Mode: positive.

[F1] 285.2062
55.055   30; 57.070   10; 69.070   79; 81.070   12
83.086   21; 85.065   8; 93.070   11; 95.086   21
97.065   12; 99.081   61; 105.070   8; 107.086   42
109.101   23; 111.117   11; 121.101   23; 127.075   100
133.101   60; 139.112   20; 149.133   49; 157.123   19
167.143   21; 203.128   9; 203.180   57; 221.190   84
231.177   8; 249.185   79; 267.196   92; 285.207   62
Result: Ion formula C16H29O4+; adduct and structure open. Observed at 16.8 min.
Fragment ions: 285.207 C16H29O4+ (precursor); 267.196 C16H27O3+ (loss of H2O); 249.185 C16H25O2+ (loss of 2 H2O); 221.190 C15H25O+ (loss of CH2O2 + H2O); 203.180 C15H23+ (loss of CH6O4); 203.128 C10H19O4+ (loss of C6H10); 167.143 C11H19O+; 157.123 C9H17O2+; 149.133 C11H17+; 139.112 C9H15O+; 133.101 C10H13+; 127.075 C7H11O2+; 121.101 C9H13+; 111.117 C8H15+; 109.101 C8H13+; 107.086 C8H11+; 105.070 C8H9+; 99.081 C6H11O+; 97.065 C6H9O+; 95.086 C7H11+; 93.070 C7H9+; 85.065 C5H9O+; 83.086 C6H11+; 81.070 C6H9+; 69.070 C5H9+; 57.070 C4H9+; 55.055 C4H7+

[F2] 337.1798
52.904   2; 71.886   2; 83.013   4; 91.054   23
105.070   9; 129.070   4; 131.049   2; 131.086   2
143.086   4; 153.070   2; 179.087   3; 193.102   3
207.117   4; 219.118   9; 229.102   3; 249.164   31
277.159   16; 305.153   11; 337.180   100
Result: Ion formula C22H25O3+; adduct and structure open. Observed at 18.6 min.
Fragment ions: 337.180 C22H25O3+ (precursor); 277.159 C20H21O+ (loss of C2H4O2); 249.164 C19H21+ (loss of C3H4O3); 219.118 C17H15+; 207.117 C16H15+; 193.102 C15H13+; 179.087 C14H11+; 153.070 C12H9+; 143.086 C11H11+; 131.086 C10H11+; 131.049 C9H7O+; 129.070 C10H9+; 105.070 C8H9+; 91.054 C7H7+; 83.013 C4H3O2+

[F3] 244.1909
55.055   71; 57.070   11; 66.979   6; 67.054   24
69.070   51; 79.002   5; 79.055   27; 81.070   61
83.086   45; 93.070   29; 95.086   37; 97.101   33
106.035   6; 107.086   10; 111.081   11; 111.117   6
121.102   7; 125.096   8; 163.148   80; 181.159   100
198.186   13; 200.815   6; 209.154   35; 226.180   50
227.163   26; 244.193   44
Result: C13H26NO3+; most likely C13H25NO3 as [M+H]+. No structure assigned. Observed at 20.4 min.
Fragment ions: 244.193 C13H26NO3+ (precursor); 226.180 C13H24NO2+ (loss of H2O); 209.154 C13H21O2+ (loss of H2O + NH3); 198.186 C12H24NO+ (loss of CH2O2); 181.159 C12H21O+ (loss of CH5NO2); 163.148 C12H19+ (loss of CH7NO3); 125.096 C8H13O+; 121.102 C9H13+; 111.117 C8H15+; 111.081 C7H11O+; 107.086 C8H11+; 97.101 C7H13+; 95.086 C7H11+; 93.070 C7H9+; 83.086 C6H11+; 81.070 C6H9+; 79.055 C6H7+; 69.070 C5H9+; 67.054 C5H7+; 57.070 C4H9+; 55.055 C4H7+
Ranked candidates for C13H25NO3 [M+H]+: 13-amino-13-oxotridecanoic acid, NC(=O)CCCCCCCCCCCC(=O)O (in silico): 0.13; not listed: 0.87

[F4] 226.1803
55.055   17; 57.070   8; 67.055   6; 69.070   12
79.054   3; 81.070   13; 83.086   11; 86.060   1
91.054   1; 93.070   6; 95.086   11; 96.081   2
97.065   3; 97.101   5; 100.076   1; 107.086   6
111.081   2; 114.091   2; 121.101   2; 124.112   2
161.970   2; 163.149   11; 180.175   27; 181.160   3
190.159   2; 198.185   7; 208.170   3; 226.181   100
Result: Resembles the [M+H-H2O]+ spectrum of FA 13:1;O2 (m/z 227.1642); the precursor differs by +HN -O. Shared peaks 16, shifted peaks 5. Ion formula C13H24NO2+. Probably O replaced by NH (such as acid to amide); the site is not known. The link is tentative. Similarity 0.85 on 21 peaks. Observed at 16.3 min.
Fragment ions: 226.181 C13H24NO2+ (precursor); 181.160 C12H21O+ (loss of CH3NO); 180.175 C12H22N+ (loss of CH2O2); 163.149 C12H19+ (loss of CH5NO2); 124.112 C8H14N+; 121.101 C9H13+; 114.091 C6H12NO+; 111.081 C7H11O+; 107.086 C8H11+; 100.076 C5H10NO+; 97.101 C7H13+; 97.065 C6H9O+; 96.081 C6H10N+; 95.086 C7H11+; 93.070 C7H9+; 83.086 C6H11+; 81.070 C6H9+; 79.054 C6H7+; 69.070 C5H9+; 67.055 C5H7+; 57.070 C4H9+; 55.055 C4H7+

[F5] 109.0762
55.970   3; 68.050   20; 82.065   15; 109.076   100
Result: Ion formula C6H9N2+; adduct and structure open. Observed at 20.9 min.
Fragment ions: 109.076 C6H9N2+ (precursor); 82.065 C5H8N+ (loss of HCN); 68.050 C4H6N+ (loss of C2H3N)

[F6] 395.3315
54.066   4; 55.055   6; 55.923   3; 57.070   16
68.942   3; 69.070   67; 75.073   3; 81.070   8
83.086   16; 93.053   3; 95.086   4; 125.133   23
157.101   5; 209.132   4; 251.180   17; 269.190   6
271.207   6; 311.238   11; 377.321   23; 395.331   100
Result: Ion formula C28H43O+; adduct and structure open. Class: Steroids and steroid derivatives. Observed at 20.5 min.
Fragment ions: 395.331 C28H43O+ (precursor); 377.321 C28H41+ (loss of H2O); 311.238 C22H31O+ (loss of C6H12); 269.190 C19H25O+; 251.180 C19H23+; 209.132 C16H17+; 157.101 C12H13+; 125.133 C9H17+; 95.086 C7H11+; 83.086 C6H11+; 81.070 C6H9+; 69.070 C5H9+; 57.070 C4H9+; 55.055 C4H7+

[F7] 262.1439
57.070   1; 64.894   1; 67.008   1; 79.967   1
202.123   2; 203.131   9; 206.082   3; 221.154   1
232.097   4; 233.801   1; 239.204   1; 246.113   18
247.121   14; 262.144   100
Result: C15H20NO3+; most likely C15H19NO3 as [M+H]+. No structure assigned. Observed at 18.4 min.
Fragment ions: 262.144 C15H20NO3+ (precursor); 247.121 C14H17NO3+•; 246.113 C14H16NO3+ (loss of CH4); 232.097 C13H14NO3+ (loss of C2H6); 206.082 C11H12NO3+ (loss of C4H8); 203.131 C13H17NO+•; 202.123 C13H16NO+ (loss of C2H4O2); 57.070 C4H9+

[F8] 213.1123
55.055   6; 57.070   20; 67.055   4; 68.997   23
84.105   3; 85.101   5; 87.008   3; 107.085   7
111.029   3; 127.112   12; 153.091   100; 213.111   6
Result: Ion formula C11H17O4+; adduct and structure open. Observed at 15.6 min.
Fragment ions: 213.111 C11H17O4+ (precursor); 153.091 C9H13O2+ (loss of C2H4O2); 127.112 C8H15O+ (loss of C3H2O3); 107.085 C8H11+; 85.101 C6H13+; 68.997 C3HO2+; 57.070 C4H9+; 55.055 C4H7+

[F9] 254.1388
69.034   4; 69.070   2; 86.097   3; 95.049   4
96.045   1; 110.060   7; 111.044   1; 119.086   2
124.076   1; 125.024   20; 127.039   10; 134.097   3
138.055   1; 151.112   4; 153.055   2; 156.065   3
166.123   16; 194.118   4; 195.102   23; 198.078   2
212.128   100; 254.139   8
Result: [M+H]+ of N-[1-(4-methoxy-6-oxopyran-2-yl)-2-methylbutyl]acetamide (C13H19NO4); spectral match. CCC(C)C(NC(C)=O)c1cc(OC)cc(=O)o1. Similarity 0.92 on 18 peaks. Observed at 15.5 min.
Fragment ions: 254.139 C13H20NO4+ (precursor); 212.128 C11H18NO3+ (loss of C2H2O); 195.102 C11H15O3+ (loss of C2H5NO); 194.118 C11H16NO2+ (loss of C2H4O2); 166.123 C10H16NO+ (loss of C3H4O3); 156.065 C7H10NO3+ (loss of C6H10O); 153.055 C8H9O3+; 151.112 C10H15O+; 138.055 C7H8NO2+; 134.097 C9H12N+; 127.039 C6H7O3+; 125.024 C6H5O3+; 124.076 C7H10NO+; 119.086 C9H11+; 111.044 C6H7O2+; 110.060 C6H8NO+; 95.049 C6H7O+; 86.097 C5H12N+; 69.070 C5H9+; 69.034 C4H5O+

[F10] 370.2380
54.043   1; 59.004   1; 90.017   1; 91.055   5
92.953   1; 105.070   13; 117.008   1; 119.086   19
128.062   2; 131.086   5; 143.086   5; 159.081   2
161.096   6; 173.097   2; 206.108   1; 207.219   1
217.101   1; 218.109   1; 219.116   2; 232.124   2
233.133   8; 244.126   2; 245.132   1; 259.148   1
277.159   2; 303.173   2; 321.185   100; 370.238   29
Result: Ion formula C23H32NO3+; adduct and structure open. Observed at 18.1 min.
Fragment ions: 370.238 C23H32NO3+ (precursor); 321.185 C22H25O2+ (loss of CH7NO); 161.096 C11H13O+; 143.086 C11H11+; 131.086 C10H11+; 119.086 C9H11+; 105.070 C8H9+; 91.055 C7H7+

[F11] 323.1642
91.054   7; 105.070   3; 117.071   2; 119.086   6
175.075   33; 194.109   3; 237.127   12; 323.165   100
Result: Ion formula C21H23O3+; adduct and structure open. Observed at 17.7 min.
Fragment ions: 323.165 C21H23O3+ (precursor); 237.127 C17H17O+ (loss of C4H6O2); 175.075 C11H11O2+; 119.086 C9H11+; 117.071 C9H9+; 105.070 C8H9+; 91.054 C7H7+

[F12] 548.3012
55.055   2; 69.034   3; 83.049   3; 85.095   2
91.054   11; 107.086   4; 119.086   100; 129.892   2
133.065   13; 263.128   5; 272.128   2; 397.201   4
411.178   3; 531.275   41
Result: Tentative composition C33H42NO6+. Observed at 19.6 min.
Fragment ions: 531.275 C33H39O6+ (loss of NH3); 263.128 C15H19O4+; 133.065 C9H9O+; 119.086 C9H11+; 107.086 C8H11+; 91.054 C7H7+

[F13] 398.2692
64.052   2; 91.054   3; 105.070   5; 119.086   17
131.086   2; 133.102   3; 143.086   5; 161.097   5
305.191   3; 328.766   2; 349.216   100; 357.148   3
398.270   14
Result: Ion formula C25H36NO3+; adduct and structure open. Observed at 18.7 min.
Fragment ions: 398.270 C25H36NO3+ (precursor); 349.216 C24H29O2+ (loss of CH7NO); 161.097 C11H13O+; 143.086 C11H11+; 119.086 C9H11+; 105.070 C8H9+

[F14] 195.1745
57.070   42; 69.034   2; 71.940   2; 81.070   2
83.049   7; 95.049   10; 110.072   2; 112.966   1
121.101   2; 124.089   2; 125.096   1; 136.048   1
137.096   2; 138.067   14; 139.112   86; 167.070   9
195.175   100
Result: Ion formula C13H23O+; adduct and structure open. Observed at 18.4 min.
Fragment ions: 195.175 C13H23O+ (precursor); 139.112 C9H15O+ (loss of C4H8); 95.049 C6H7O+; 83.049 C5H7O+; 57.070 C4H9+

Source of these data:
Organism: Camellia sinensis
Mass spectrometer: Thermo Q-Exactive Focus
Preparation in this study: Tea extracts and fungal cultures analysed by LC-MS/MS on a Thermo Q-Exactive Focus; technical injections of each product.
Material: dark tea leaves
Dataset: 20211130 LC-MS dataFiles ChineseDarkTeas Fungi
